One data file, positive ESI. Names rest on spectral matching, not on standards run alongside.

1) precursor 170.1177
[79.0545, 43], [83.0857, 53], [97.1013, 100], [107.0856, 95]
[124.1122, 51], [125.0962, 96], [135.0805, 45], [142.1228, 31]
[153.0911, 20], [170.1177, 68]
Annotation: Composition C9H16NO2+; not identified further. Confidence 1.00. It comes off at 4.5 min.
Fragment ions: m/z 170.1177 C9H16NO2+ precursor; m/z 153.0911 C9H13O2+ (loss of NH3); m/z 142.1228 C8H16NO+ (loss of CO); m/z 135.0805 C9H11O+ (loss of H2O + NH3); m/z 125.0962 C8H13O+ (loss of CH3NO); m/z 124.1122 C8H14N+ (loss of CH2O2); m/z 107.0856 C8H11+ (loss of CH5NO2); m/z 97.1013 C7H13+ (loss of C2H3NO2); m/z 83.0857 C6H11+ (loss of C3H5NO2); m/z 79.0545 C6H7+ (loss of C3H9NO2)

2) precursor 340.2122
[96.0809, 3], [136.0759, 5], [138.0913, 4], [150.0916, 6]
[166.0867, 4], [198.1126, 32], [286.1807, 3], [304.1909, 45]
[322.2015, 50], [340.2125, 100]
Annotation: Composition C18H30NO5+; not identified further. Confidence 1.00. It comes off at 4.5 min.
Fragment ions: m/z 340.2125 C18H30NO5+ precursor; m/z 322.2015 C18H28NO4+ (loss of H2O); m/z 304.1909 C18H26NO3+ (loss of 2 H2O); m/z 286.1807 C18H24NO2+ (loss of 3 H2O); m/z 198.1126 C10H16NO3+; m/z 166.0867 C9H12NO2+; m/z 150.0916 C9H12NO+; m/z 138.0913 C8H12NO+; m/z 136.0759 C8H10NO+; m/z 96.0809 C6H10N+

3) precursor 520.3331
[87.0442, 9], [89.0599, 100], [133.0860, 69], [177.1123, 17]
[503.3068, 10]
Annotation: Neutral formula C22H46O12 ([M+NH4]+); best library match undecaethylene glycol, SMILES C(COCCOCCO)OCCOCCOCCOCCOCCOCCOCCOCCO. Regioisomers cannot be ruled out by MS2. Belongs to Organooxygen compounds. It comes off at 4.6 min.
Fragment ions: m/z 503.3068 C22H47O12+ (loss of NH3); m/z 177.1123 C8H17O4+; m/z 133.0860 C6H13O3+; m/z 89.0599 C4H9O2+; m/z 87.0442 C4H7O2+

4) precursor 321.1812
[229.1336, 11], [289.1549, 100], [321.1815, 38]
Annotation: Tentative composition C17H25N2O4+. Confidence 0.74. It comes off at 4.6 min.
Fragment ions: m/z 321.1815 C17H25N2O4+ precursor; m/z 289.1549 C16H21N2O3+ (loss of CH4O); m/z 229.1336 C14H17N2O+ (loss of C3H8O3)

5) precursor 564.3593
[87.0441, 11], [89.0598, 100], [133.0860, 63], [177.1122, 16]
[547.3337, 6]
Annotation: [M+NH4]+, C24H50O13, OCCOCCOCCOCCOCCOCCOCCOCCOCCOCCOCCOCCO, dodecaethylene glycol [level 2]. Compound class: Organic oxygen compounds / Organooxygen compounds. It comes off at 4.7 min.
Fragment ions: m/z 547.3337 C24H51O13+ (loss of NH3); m/z 177.1122 C8H17O4+; m/z 133.0860 C6H13O3+; m/z 89.0598 C4H9O2+; m/z 87.0441 C4H7O2+

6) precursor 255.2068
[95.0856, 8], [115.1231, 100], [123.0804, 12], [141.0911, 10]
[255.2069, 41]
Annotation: Composition C14H27N2O2+; not identified further. Confidence 0.99. It comes off at 4.7 min.
Fragment ions: m/z 255.2069 C14H27N2O2+ precursor; m/z 141.0911 C8H13O2+; m/z 123.0804 C8H11O+; m/z 115.1231 C6H15N2+; m/z 95.0856 C7H11+

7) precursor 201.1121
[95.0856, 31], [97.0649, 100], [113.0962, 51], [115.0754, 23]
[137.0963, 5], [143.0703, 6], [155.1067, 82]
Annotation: Composition C10H17O4+; not identified further. May be an in-source fragment. Confidence 0.99. It comes off at 4.7 min.
Fragment ions: m/z 155.1067 C9H15O2+ (loss of CH2O2); m/z 143.0703 C7H11O3+ (loss of C3H6O); m/z 137.0963 C9H13O+ (loss of CH2O2 + H2O); m/z 115.0754 C6H11O2+ (loss of C4H6O2); m/z 113.0962 C7H13O+ (loss of C3H4O3); m/z 97.0649 C6H9O+; m/z 95.0856 C7H11+

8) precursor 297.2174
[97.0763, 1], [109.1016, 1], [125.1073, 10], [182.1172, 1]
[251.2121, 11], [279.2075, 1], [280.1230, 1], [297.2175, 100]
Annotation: Likely formula C16H28N2O3 ([M+H]+, ion C16H29N2O3+). Confidence 0.72. It comes off at 4.7 min.
Fragment ions: m/z 297.2175 C16H29N2O3+ precursor; m/z 279.2075 C16H27N2O2+ (loss of H2O); m/z 251.2121 C15H27N2O+ (loss of CH2O2); m/z 182.1172 C10H16NO2+; m/z 125.1073 C7H13N2+; m/z 109.1016 C8H13+; m/z 97.0763 C5H9N2+

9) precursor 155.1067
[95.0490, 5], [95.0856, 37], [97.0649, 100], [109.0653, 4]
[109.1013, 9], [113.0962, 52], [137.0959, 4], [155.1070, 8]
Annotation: Composition C9H15O2+; not identified further. Confidence 1.00. May be an in-source fragment of scan 7. It comes off at 4.7 min.
Fragment ions: m/z 155.1070 C9H15O2+ precursor; m/z 137.0959 C9H13O+ (loss of H2O); m/z 113.0962 C7H13O+ (loss of C2H2O); m/z 109.1013 C8H13+ (loss of CH2O2); m/z 109.0653 C7H9O+ (loss of C2H6O); m/z 97.0649 C6H9O+ (loss of C3H6O); m/z 95.0856 C7H11+ (loss of C2H4O2); m/z 95.0490 C6H7O+ (loss of C3H8O)

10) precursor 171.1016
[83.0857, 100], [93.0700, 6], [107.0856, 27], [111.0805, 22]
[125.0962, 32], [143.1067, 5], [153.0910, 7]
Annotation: Composition C9H15O3+; not identified further. Class: Lactones. Confidence 1.00. It comes off at 4.8 min.
Fragment ions: m/z 153.0910 C9H13O2+ (loss of H2O); m/z 143.1067 C8H15O2+ (loss of CO); m/z 125.0962 C8H13O+ (loss of CH2O2); m/z 111.0805 C7H11O+ (loss of C2H4O2); m/z 107.0856 C8H11+ (loss of CH2O2 + H2O); m/z 93.0700 C7H9+ (loss of C2H6O3); m/z 83.0857 C6H11+ (loss of C3H4O3)

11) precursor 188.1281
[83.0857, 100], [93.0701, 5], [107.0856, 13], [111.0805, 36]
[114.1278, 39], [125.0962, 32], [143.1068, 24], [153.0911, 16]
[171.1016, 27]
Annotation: Composition C9H18NO3+; not identified further. Confidence 1.00. It comes off at 4.8 min.
Fragment ions: m/z 171.1016 C9H15O3+ (loss of NH3); m/z 153.0911 C9H13O2+ (loss of H2O + NH3); m/z 143.1068 C8H15O2+ (loss of CH3NO); m/z 125.0962 C8H13O+ (loss of CH5NO2); m/z 111.0805 C7H11O+ (loss of C2H7NO2); m/z 107.0856 C8H11+ (loss of CH7NO3); m/z 93.0701 C7H9+ (loss of C2H9NO3); m/z 83.0857 C6H11+

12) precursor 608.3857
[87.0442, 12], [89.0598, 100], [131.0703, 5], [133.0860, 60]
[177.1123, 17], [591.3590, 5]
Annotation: [M+NH4]+ of C26H54O14. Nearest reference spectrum HO-PEG13-OH, OCCOCCOCCOCCOCCOCCOCCOCCOCCOCCOCCOCCOCCO; the fit is partial, so an isomer is as likely. It comes off at 4.8 min.
Fragment ions: m/z 177.1123 C8H17O4+; m/z 133.0860 C6H13O3+; m/z 89.0598 C4H9O2+; m/z 87.0442 C4H7O2+

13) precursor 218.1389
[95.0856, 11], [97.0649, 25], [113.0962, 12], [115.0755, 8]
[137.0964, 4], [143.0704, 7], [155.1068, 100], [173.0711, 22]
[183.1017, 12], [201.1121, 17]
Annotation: Composition C10H20NO4+; not identified further. Confidence 1.00. It comes off at 4.8 min.
Fragment ions: m/z 201.1121 C10H17O4+ (loss of NH3); m/z 183.1017 C10H15O3+ (loss of H2O + NH3); m/z 155.1068 C9H15O2+ (loss of CH5NO2); m/z 143.0704 C7H11O3+ (loss of C3H9NO); m/z 137.0964 C9H13O+ (loss of CH7NO3); m/z 115.0755 C6H11O2+; m/z 113.0962 C7H13O+; m/z 97.0649 C6H9O+; m/z 95.0856 C7H11+

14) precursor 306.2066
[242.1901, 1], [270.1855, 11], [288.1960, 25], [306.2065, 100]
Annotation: Composition C18H28NO3+; not identified further. Confidence 1.00. It comes off at 4.9 min.
Fragment ions: m/z 306.2065 C18H28NO3+ precursor; m/z 288.1960 C18H26NO2+ (loss of H2O); m/z 270.1855 C18H24NO+ (loss of 2 H2O); m/z 242.1901 C17H24N+ (loss of CH2O2 + H2O)

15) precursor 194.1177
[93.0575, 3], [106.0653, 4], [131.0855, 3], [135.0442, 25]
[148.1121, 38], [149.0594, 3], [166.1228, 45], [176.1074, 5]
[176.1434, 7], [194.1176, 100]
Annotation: Likely formula C11H15NO2 ([M+H]+, ion C11H16NO2+). Class: Pyridines and derivatives. Confidence 0.95. It comes off at 4.9 min.
Fragment ions: m/z 194.1176 C11H16NO2+ precursor; m/z 176.1074 C11H14NO+ (loss of H2O); m/z 166.1228 C10H16NO+ (loss of CO); m/z 149.0594 C9H9O2+ (loss of C2H7N); m/z 148.1121 C10H14N+ (loss of CH2O2); m/z 135.0442 C8H7O2+ (loss of C3H9N); m/z 131.0855 C10H11+ (loss of CH5NO2); m/z 106.0653 C7H8N+ (loss of C4H8O2)

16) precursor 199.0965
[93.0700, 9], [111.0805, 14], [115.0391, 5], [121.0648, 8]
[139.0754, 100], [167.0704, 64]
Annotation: Likely formula C10H14O4 ([M+H]+, ion C10H15O4+). Confidence 0.87. It comes off at 4.9 min.
Fragment ions: m/z 167.0704 C9H11O3+ (loss of CH4O); m/z 139.0754 C8H11O2+ (loss of C2H4O2); m/z 121.0648 C8H9O+ (loss of C2H6O3); m/z 115.0391 C5H7O3+ (loss of C5H8O); m/z 111.0805 C7H11O+ (loss of C3H4O3); m/z 93.0700 C7H9+

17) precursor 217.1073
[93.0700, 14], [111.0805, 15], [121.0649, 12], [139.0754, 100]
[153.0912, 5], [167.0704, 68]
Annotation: Likely formula C10H16O5 ([M+H]+, ion C10H17O5+). Confidence 0.98. It comes off at 4.9 min.
Fragment ions: m/z 167.0704 C9H11O3+ (loss of CH6O2); m/z 153.0912 C9H13O2+ (loss of CH2O2 + H2O); m/z 139.0754 C8H11O2+ (loss of C2H6O3); m/z 121.0649 C8H9O+ (loss of C2H8O4); m/z 111.0805 C7H11O+; m/z 93.0700 C7H9+

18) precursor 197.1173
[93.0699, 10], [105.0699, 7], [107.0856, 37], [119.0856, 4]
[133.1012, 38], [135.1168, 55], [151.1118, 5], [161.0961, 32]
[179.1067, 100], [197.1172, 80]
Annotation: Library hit: Loliolide; C11H16O3; [M+H]+; CC1(C)CC(O)CC2(C)OC(=O)C=C12. Regioisomers cannot be ruled out by MS2. Class: Benzofurans. It comes off at 4.9 min.
Fragment ions: m/z 197.1172 C11H17O3+ precursor; m/z 179.1067 C11H15O2+ (loss of H2O); m/z 161.0961 C11H13O+ (loss of 2 H2O); m/z 151.1118 C10H15O+ (loss of CH2O2); m/z 135.1168 C10H15+ (loss of CH2O3); m/z 133.1012 C10H13+ (loss of CH2O2 + H2O); m/z 119.0856 C9H11+ (loss of C2H6O3); m/z 107.0856 C8H11+ (loss of C3H6O3); m/z 105.0699 C8H9+ (loss of C3H8O3); m/z 93.0699 C7H9+

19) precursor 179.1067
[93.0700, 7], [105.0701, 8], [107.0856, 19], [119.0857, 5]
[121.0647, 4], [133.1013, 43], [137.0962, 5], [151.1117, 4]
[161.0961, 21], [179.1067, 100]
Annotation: Composition C11H15O2+; not identified further. May be an in-source fragment. Confidence 1.00. Co-elutes with scan 18, which gives this ion as a fragment: possibly formed in the source. It comes off at 4.9 min.
Fragment ions: m/z 179.1067 C11H15O2+ precursor; m/z 161.0961 C11H13O+ (loss of H2O); m/z 151.1117 C10H15O+ (loss of CO); m/z 137.0962 C9H13O+ (loss of C2H2O); m/z 133.1013 C10H13+ (loss of CH2O2); m/z 121.0647 C8H9O+ (loss of C3H6O); m/z 119.0857 C9H11+ (loss of C2H4O2); m/z 107.0856 C8H11+ (loss of C3H4O2); m/z 105.0701 C8H9+ (loss of C3H6O2); m/z 93.0700 C7H9+ (loss of C4H6O2)

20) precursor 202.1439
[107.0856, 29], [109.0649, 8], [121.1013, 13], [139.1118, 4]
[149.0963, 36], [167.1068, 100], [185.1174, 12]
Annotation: Likely formula C10H16O3 ([M+NH4]+, ion C10H20NO3+). Class: Lactones. Confidence 0.99. It comes off at 5.0 min.
Fragment ions: m/z 185.1174 C10H17O3+ (loss of NH3); m/z 167.1068 C10H15O2+ (loss of H2O + NH3); m/z 149.0963 C10H13O+ (loss of 2 H2O + NH3); m/z 139.1118 C9H15O+ (loss of CH5NO2); m/z 109.0649 C7H9O+ (loss of C3H11NO2); m/z 107.0856 C8H11+ (loss of C2H9NO3)
Chance of each structure for C10H16O3 [M+NH4]+: CC(=O)CCCCC1CCC(=O)O1 (in silico) (0.17); CC(=O)CCC1CC(=O)OC1(C)C (0.03); 6,6-dimethyl-5-(2-oxopropyl)oxan-2-one, CC(=O)CC1CCC(=O)OC1(C)C (0.03); other (0.77)

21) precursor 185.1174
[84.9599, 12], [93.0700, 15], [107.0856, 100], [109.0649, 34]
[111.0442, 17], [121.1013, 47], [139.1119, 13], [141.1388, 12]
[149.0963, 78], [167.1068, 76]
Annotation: Likely formula C10H16O3 ([M+H]+, ion C10H17O3+). Confidence 0.92. It comes off at 5.0 min.
Fragment ions: m/z 167.1068 C10H15O2+ (loss of H2O); m/z 149.0963 C10H13O+ (loss of 2 H2O); m/z 139.1119 C9H15O+ (loss of CH2O2); m/z 111.0442 C6H7O2+ (loss of C4H10O); m/z 109.0649 C7H9O+ (loss of C3H8O2); m/z 107.0856 C8H11+ (loss of C2H6O3); m/z 93.0700 C7H9+ (loss of C3H8O3)
Chance of each structure for C10H16O3 [M+H]+: 3-isopropenyl-6-oxoheptanoic acid, C=C(C)C(CCC(C)=O)CC(=O)O (0.16); CC(=O)CCCCC1CCC(=O)O1 (in silico) (0.08); other (0.76)

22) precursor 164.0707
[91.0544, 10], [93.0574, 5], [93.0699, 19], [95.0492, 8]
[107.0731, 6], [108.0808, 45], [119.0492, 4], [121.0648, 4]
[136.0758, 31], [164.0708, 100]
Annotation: Likely formula C9H9NO2 ([M+H]+, ion C9H10NO2+). Confidence 0.86. It comes off at 5.0 min.
Fragment ions: m/z 164.0708 C9H10NO2+ precursor; m/z 136.0758 C8H10NO+ (loss of CO); m/z 121.0648 C8H9O+ (loss of HNCO); m/z 119.0492 C8H7O+ (loss of CH3NO); m/z 108.0808 C7H10N+ (loss of C2O2); m/z 107.0731 C7H9N+•; m/z 95.0492 C6H7O+ (loss of C3H3NO); m/z 93.0699 C7H9+ (loss of C2HNO2); m/z 93.0574 C6H7N+•; m/z 91.0544 C7H7+ (loss of C2H3NO2)

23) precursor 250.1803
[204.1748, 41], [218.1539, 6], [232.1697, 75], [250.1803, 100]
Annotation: Likely formula C15H23NO2 ([M+H]+, ion C15H24NO2+). Confidence 0.97. It comes off at 5.0 min.
Fragment ions: m/z 250.1803 C15H24NO2+ precursor; m/z 232.1697 C15H22NO+ (loss of H2O); m/z 218.1539 C14H20NO+ (loss of CH4O); m/z 204.1748 C14H22N+ (loss of CH2O2)
Chance of each structure for C15H23NO2 [M+H]+: 10-pyridin-3-yldecanoic acid, O=C(O)CCCCCCCCCc1cccnc1 (0.08); 10-pyridin-2-yldecanoic acid, O=C(O)CCCCCCCCCc1ccccn1 (0.04); other (0.88)

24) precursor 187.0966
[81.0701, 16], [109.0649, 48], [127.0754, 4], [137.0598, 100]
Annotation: Composition C9H15O4+; not identified further. Confidence 1.00. It comes off at 5.0 min.
Fragment ions: m/z 137.0598 C8H9O2+ (loss of CH6O2); m/z 127.0754 C7H11O2+ (loss of C2H4O2); m/z 109.0649 C7H9O+ (loss of C2H6O3); m/z 81.0701 C6H9+

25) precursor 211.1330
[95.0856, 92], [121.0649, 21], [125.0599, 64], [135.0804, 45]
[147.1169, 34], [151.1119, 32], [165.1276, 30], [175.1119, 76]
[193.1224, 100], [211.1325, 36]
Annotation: Composition C12H19O3+; not identified further. Confidence 1.00. It comes off at 5.0 min.
Fragment ions: m/z 211.1325 C12H19O3+ precursor; m/z 193.1224 C12H17O2+ (loss of H2O); m/z 175.1119 C12H15O+ (loss of 2 H2O); m/z 165.1276 C11H17O+ (loss of CH2O2); m/z 151.1119 C10H15O+ (loss of C2H4O2); m/z 147.1169 C11H15+ (loss of CH2O2 + H2O); m/z 135.0804 C9H11O+ (loss of C3H8O2); m/z 125.0599 C7H9O2+ (loss of C5H10O); m/z 121.0649 C8H9O+ (loss of C4H10O2); m/z 95.0856 C7H11+

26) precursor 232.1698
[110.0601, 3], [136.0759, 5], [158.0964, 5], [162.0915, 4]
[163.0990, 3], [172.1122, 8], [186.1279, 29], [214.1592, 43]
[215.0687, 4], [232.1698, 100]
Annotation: Composition C15H22NO+; not identified further. Confidence 1.00. Possibly an in-source product of scan 23. It comes off at 5.0 min.
Fragment ions: m/z 232.1698 C15H22NO+ precursor; m/z 214.1592 C15H20N+ (loss of H2O); m/z 186.1279 C13H16N+ (loss of C2H6O); m/z 172.1122 C12H14N+ (loss of C3H8O); m/z 162.0915 C10H12NO+ (loss of C5H10); m/z 158.0964 C11H12N+ (loss of C4H10O); m/z 136.0759 C8H10NO+ (loss of C7H12); m/z 110.0601 C6H8NO+

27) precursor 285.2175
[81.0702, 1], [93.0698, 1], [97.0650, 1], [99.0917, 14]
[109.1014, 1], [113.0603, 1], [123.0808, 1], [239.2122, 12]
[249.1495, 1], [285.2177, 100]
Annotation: Likely formula C15H28N2O3 ([M+H]+, ion C15H29N2O3+). Confidence 0.83. It comes off at 5.1 min.
Fragment ions: m/z 285.2177 C15H29N2O3+ precursor; m/z 239.2122 C14H27N2O+ (loss of CH2O2); m/z 123.0808 C8H11O+; m/z 113.0603 C6H9O2+; m/z 109.1014 C8H13+; m/z 99.0917 C5H11N2+; m/z 97.0650 C6H9O+; m/z 93.0698 C7H9+; m/z 81.0702 C6H9+

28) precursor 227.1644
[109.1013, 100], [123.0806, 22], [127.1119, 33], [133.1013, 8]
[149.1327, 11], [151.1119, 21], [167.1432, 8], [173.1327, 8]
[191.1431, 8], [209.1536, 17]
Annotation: Likely formula C13H22O3 ([M+H]+, ion C13H23O3+). Confidence 0.90. It comes off at 5.1 min.
Fragment ions: m/z 209.1536 C13H21O2+ (loss of H2O); m/z 191.1431 C13H19O+ (loss of 2 H2O); m/z 173.1327 C13H17+ (loss of 3 H2O); m/z 167.1432 C11H19O+ (loss of C2H4O2); m/z 151.1119 C10H15O+ (loss of C3H8O2); m/z 149.1327 C11H17+ (loss of C2H6O3); m/z 133.1013 C10H13+ (loss of C3H10O3); m/z 127.1119 C8H15O+; m/z 123.0806 C8H11O+; m/z 109.1013 C8H13+
Chance of each structure for C13H22O3 [M+H]+: 6,6-dimethyl-2,5,10-undecanetrione, CC(=O)CCCC(C)(C)C(=O)CCC(C)=O (0.19); other (0.81)

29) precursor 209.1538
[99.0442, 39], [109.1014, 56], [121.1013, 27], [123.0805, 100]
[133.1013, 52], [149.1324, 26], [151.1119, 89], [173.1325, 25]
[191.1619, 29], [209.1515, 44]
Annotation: Composition C13H21O2+; not identified further. Confidence 1.00. Co-elutes with scan 28, which gives this ion as a fragment: possibly formed in the source. It comes off at 5.1 min.
Fragment ions: m/z 209.1515 C13H21O2+ precursor; m/z 173.1325 C13H17+ (loss of 2 H2O); m/z 151.1119 C10H15O+ (loss of C3H6O); m/z 149.1324 C11H17+ (loss of C2H4O2); m/z 133.1013 C10H13+ (loss of C3H8O2); m/z 123.0805 C8H11O+ (loss of C5H10O); m/z 109.1014 C8H13+; m/z 99.0442 C5H7O2+

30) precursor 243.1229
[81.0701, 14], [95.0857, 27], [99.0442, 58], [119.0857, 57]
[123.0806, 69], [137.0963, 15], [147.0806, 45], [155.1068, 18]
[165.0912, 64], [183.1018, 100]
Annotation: Likely formula C12H18O5 ([M+H]+, ion C12H19O5+). Confidence 0.87. It comes off at 5.1 min.
Fragment ions: m/z 183.1018 C10H15O3+ (loss of C2H4O2); m/z 165.0912 C10H13O2+ (loss of C2H6O3); m/z 155.1068 C9H15O2+ (loss of C3H4O3); m/z 147.0806 C10H11O+ (loss of C2H8O4); m/z 137.0963 C9H13O+; m/z 123.0806 C8H11O+; m/z 119.0857 C9H11+; m/z 99.0442 C5H7O2+; m/z 95.0857 C7H11+; m/z 81.0701 C6H9+

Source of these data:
Acquired on: Q Exactive
Preparation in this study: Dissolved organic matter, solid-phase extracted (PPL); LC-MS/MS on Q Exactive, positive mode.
Study design: Dissolved organic matter samples were analysed by LC-MS/MS as part of an inter-laboratory comparison. Sample types appear to be A, M and mixtures of A with M at different proportions, with triplicate runs.
Material: dissolved organic matter
Method: Q Exactive, positive mode, MS2
Data set: DOM Interlab-LCMS Lab1
Tags: DOM, Interlab compariso
